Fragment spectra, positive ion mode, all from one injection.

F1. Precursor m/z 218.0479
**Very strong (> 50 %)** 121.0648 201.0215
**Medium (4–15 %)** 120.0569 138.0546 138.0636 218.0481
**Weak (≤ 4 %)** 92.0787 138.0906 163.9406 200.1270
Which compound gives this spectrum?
Main product ions: 201.0215 C8H9O4S+, 121.0648 C8H9O+. The ion is C8H12NO4S+. Class: Organic sulfuric acids and derivatives. RT 6.0 min.

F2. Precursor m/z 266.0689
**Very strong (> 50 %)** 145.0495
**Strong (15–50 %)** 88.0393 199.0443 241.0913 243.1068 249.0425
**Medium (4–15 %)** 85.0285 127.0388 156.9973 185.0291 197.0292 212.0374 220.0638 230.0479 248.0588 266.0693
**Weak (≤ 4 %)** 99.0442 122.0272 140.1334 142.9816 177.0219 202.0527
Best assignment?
Ion C9H16NO6S+, likely [M+H]+ of C9H15NO6S; structure open. RT 6.2 min.
Ranked candidates for C9H15NO6S [M+H]+: NC(CSC(CCC(=O)O)CC(=O)O)C(=O)O (in silico), p=0.12 | NC(CSCC(CCC(=O)O)C(=O)O)C(=O)O (in silico), p=0.03 | something else, p=0.85

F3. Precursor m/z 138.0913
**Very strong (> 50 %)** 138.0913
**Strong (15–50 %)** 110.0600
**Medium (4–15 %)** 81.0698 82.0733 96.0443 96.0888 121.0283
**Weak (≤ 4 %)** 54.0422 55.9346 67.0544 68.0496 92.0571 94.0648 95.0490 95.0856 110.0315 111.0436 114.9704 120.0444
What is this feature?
The ion is C8H12NO+. RT 6.5 min.

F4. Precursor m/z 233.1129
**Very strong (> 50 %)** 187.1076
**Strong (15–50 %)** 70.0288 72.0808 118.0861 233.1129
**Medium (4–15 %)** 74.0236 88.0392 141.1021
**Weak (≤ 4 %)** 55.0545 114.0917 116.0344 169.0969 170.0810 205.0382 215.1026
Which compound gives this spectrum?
Fragments: 187.1076 C8H15N2O3+, 72.0808 C4H10N+. Ion C9H17N2O5+, likely [M+H]+ of C9H16N2O5; structure open. RT 6.3 min.
Ranked candidates for C9H16N2O5 [M+H]+: CC(C)C(NC(=O)CC(N)C(=O)O)C(=O)O, p=0.46 | Aspartyl-Valine, CC(C)C(NC(=O)C(N)CC(=O)O)C(=O)O, p=0.17 | something else, p=0.37

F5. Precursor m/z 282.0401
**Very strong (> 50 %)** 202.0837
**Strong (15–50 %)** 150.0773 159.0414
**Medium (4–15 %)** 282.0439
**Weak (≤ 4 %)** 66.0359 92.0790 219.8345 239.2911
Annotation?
Ion C10H13NNaO5S+, likely [M+Na]+ of C10H13NO5S; structure open. Another ion of the same compound would help confirm this. RT 6.4 min.

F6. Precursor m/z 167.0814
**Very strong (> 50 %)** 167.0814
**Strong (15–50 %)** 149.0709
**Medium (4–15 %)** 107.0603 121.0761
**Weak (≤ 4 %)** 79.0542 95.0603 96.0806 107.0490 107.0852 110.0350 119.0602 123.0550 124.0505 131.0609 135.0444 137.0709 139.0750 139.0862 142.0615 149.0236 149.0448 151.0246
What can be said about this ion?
Assigned ions: 149.0709 C8H9N2O+, 121.0761 C7H9N2+, 107.0603 C6H7N2+, 107.0490 C7H7O+. Ion C8H11N2O2+, likely [M+H]+ of C8H10N2O2; structure open. RT 6.0 min.
Ranked candidates: 5,7,8,9-tetrahydrooxepino[3,4-b]pyrazin-8-ol, OC1COCc2nccnc2C1 as [M+H]+, p=0.30 | [(7S)-7,8-dihydro-5H-pyrano[3,4-b]pyrazin-7-yl]methanol, OCC1Cc2nccnc2CO1 as [M+H]+, p=0.16 | 3-[3-(hydroxymethyl)pyrazin-2-yl]propane-1,2-diol, OCc1nccnc1CC(O)CO as [M+H-H2O]+, p=0.03 | something else, p=0.51

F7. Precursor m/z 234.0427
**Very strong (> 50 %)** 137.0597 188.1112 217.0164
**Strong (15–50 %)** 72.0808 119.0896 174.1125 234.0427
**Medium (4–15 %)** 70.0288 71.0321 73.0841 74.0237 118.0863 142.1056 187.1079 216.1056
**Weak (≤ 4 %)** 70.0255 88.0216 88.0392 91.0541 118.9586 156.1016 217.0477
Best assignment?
Main product ions: 217.0164 C8H9O5S+, 137.0597 C8H9O2+, 118.0863 C5H12NO2+, 72.0808 C4H10N+. Ion C8H12NO5S+, likely [M+H]+ of C8H11NO5S; structure open. RT 6.2 min.

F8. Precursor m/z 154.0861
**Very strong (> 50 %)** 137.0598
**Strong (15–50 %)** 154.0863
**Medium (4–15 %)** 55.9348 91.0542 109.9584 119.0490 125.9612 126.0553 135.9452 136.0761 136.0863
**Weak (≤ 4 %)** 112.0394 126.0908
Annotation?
Assigned ions: 137.0598 C8H9O2+, 136.0761 C8H10NO+, 126.0553 C6H8NO2+, 119.0490 C8H7O+, 91.0542 C7H7+. The ion is C8H12NO2+. RT 6.1 min.

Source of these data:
Source: Homo sapiens
Sample metadata: method: LC-MS/MS positive, data-dependent MS2 setting IE1; material: urine; treatment: nonsmokers
Study: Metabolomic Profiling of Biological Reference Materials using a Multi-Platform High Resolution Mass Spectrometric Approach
